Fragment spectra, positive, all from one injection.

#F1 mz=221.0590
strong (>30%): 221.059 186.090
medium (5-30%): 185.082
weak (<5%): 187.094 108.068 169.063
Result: Likely formula C10H9ClN4 ([M+H]+, ion C10H10ClN4+). It comes off at 1.0 min.
Possible structures for C10H9ClN4 [M+H]+ (probability): 4-N-(6-chloropyridazin-3-yl)benzene-1,4-diamine, Nc1ccc(Nc2ccc(Cl)nn2)cc1 0.15; 4-N-(5-chloropyrimidin-2-yl)benzene-1,4-diamine, Nc1ccc(Nc2ncc(Cl)cn2)cc1 0.04; Nc1ccc(Nc2nccc(Cl)n2)cc1 (in silico) 0.03; something else 0.78
Peak formulas, by exact mass: 221.059 = precursor; 186.090 = C10H10N4+•; 185.082 = C10H9N4+ (loss of HCl)

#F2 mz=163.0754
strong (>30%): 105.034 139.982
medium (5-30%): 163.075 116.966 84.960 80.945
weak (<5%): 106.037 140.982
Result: Ion formula C10H11O2+; adduct and structure open. It comes off at 0.8 min.
Possible structures (probability): Benzoylacetone, CC(=O)CC(=O)c1ccccc1 as [M+H]+ 0.30; 2-hydroxypropyl benzoate, CC(O)COC(=O)c1ccccc1 as [M+H-H2O]+ 0.04; something else 0.66
Peak formulas, by exact mass: 163.075 = precursor; 105.034 = C7H5O+ (loss of C3H6O)

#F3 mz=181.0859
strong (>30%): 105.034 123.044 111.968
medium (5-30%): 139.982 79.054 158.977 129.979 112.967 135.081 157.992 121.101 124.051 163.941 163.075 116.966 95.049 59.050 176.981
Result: Likely formula C10H12O3 ([M+H]+, ion C10H13O3+). Class: Benzene and substituted derivatives. It comes off at 0.8 min.
Peak formulas, by exact mass: 163.075 = C10H11O2+ (loss of H2O); 135.081 = C9H11O+ (loss of CH2O2); 124.051 = C7H8O2+•; 123.044 = C7H7O2+ (loss of C3H6O); 105.034 = C7H5O+ (loss of C3H8O2); 95.049 = C6H7O+ (loss of C4H6O2); 79.054 = C6H7+; 59.050 = C3H7O+

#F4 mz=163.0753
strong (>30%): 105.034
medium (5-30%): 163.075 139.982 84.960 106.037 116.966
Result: Ion formula C10H11O2+; adduct and structure open. It comes off at 0.5 min.
Possible structures (probability): Benzoylacetone, CC(=O)CC(=O)c1ccccc1 as [M+H]+ 0.30; 2-hydroxypropyl benzoate, CC(O)COC(=O)c1ccccc1 as [M+H-H2O]+ 0.04; something else 0.66
Peak formulas, by exact mass: 163.075 = precursor; 105.034 = C7H5O+ (loss of C3H6O)

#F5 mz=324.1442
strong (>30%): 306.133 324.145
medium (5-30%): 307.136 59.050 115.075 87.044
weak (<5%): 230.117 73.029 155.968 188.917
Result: Ion formula probably C16H22NO6+. It comes off at 0.6 min.
Peak formulas, by exact mass: 324.145 = precursor; 306.133 = C16H20NO5+ (loss of H2O); 230.117 = C14H16NO2+ (loss of C2H6O4); 115.075 = C6H11O2+; 87.044 = C4H7O2+; 59.050 = C3H7O+

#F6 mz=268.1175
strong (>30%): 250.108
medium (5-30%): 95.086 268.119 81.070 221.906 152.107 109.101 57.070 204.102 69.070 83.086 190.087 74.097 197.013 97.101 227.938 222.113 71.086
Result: Likely formula C13H17NO5 ([M+H]+, ion C13H18NO5+). It comes off at 1.2 min.
Peak formulas, by exact mass: 268.119 = precursor; 250.108 = C13H16NO4+ (loss of H2O); 222.113 = C12H16NO3+ (loss of CH2O2); 204.102 = C12H14NO2+ (loss of CH2O2 + H2O); 190.087 = C11H12NO2+ (loss of C2H6O3); 152.107 = C9H14NO+; 109.101 = C8H13+; 97.101 = C7H13+; 95.086 = C7H11+; 83.086 = C6H11+; 81.070 = C6H9+; 74.097 = C4H12N+; 71.086 = C5H11+; 69.070 = C5H9+; 57.070 = C4H9+

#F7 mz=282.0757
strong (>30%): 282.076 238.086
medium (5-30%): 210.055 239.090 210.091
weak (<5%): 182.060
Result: Ion formula C16H12NO4+; adduct and structure open. It comes off at 1.1 min.
Peak formulas, by exact mass: 282.076 = precursor; 238.086 = C15H12NO2+ (loss of CO2); 210.091 = C14H12NO+ (loss of C2O3); 210.055 = C13H8NO2+ (loss of C3H4O2)

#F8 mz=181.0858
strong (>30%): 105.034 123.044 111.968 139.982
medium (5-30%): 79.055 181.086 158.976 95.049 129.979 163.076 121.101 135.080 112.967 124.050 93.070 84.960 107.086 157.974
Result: Likely formula C10H12O3 ([M+H]+, ion C10H13O3+). Class: Benzene and substituted derivatives. It comes off at 1.0 min.
Peak formulas, by exact mass: 181.086 = precursor; 163.076 = C10H11O2+ (loss of H2O); 135.080 = C9H11O+ (loss of CH2O2); 123.044 = C7H7O2+ (loss of C3H6O); 107.086 = C8H11+ (loss of C2H2O3); 105.034 = C7H5O+ (loss of C3H8O2); 95.049 = C6H7O+ (loss of C4H6O2); 93.070 = C7H9+ (loss of C3H4O3); 79.055 = C6H7+

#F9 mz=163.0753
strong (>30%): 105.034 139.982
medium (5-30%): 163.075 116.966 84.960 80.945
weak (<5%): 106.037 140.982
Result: Ion formula C10H11O2+; adduct and structure open. It comes off at 0.7 min.
Possible structures (probability): Benzoylacetone, CC(=O)CC(=O)c1ccccc1 as [M+H]+ 0.30; 2-hydroxypropyl benzoate, CC(O)COC(=O)c1ccccc1 as [M+H-H2O]+ 0.04; something else 0.66
Peak formulas, by exact mass: 163.075 = precursor; 105.034 = C7H5O+ (loss of C3H6O)

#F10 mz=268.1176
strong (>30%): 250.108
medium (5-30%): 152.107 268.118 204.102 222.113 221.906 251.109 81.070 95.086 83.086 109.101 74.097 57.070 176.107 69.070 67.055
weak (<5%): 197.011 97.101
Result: Likely formula C13H17NO5 ([M+H]+, ion C13H18NO5+). It comes off at 1.0 min.
Peak formulas, by exact mass: 268.118 = precursor; 250.108 = C13H16NO4+ (loss of H2O); 222.113 = C12H16NO3+ (loss of CH2O2); 204.102 = C12H14NO2+ (loss of CH2O2 + H2O); 176.107 = C11H14NO+ (loss of C2H4O4); 152.107 = C9H14NO+; 109.101 = C8H13+; 97.101 = C7H13+; 95.086 = C7H11+; 83.086 = C6H11+; 81.070 = C6H9+; 74.097 = C4H12N+; 69.070 = C5H9+; 67.055 = C5H7+; 57.070 = C4H9+

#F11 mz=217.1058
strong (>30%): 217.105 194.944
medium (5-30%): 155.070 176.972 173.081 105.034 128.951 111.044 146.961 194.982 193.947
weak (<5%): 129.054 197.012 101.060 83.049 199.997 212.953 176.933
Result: No annotation. It comes off at 0.6 min.

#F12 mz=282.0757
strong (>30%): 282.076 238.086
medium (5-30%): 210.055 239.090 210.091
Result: Likely formula C16H11NO4 ([M+H]+, ion C16H12NO4+). It comes off at 0.9 min.
Peak formulas, by exact mass: 282.076 = precursor; 238.086 = C15H12NO2+ (loss of CO2); 210.091 = C14H12NO+ (loss of C2O3); 210.055 = C13H8NO2+ (loss of C3H4O2)

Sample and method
Species: Leptospira
Instrument: Q Exactive
Preparation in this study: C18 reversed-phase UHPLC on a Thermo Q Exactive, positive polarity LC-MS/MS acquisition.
Method: C18 RP-UHPLC Q Exactive positive mode
Run type: standard
Material: standard mix
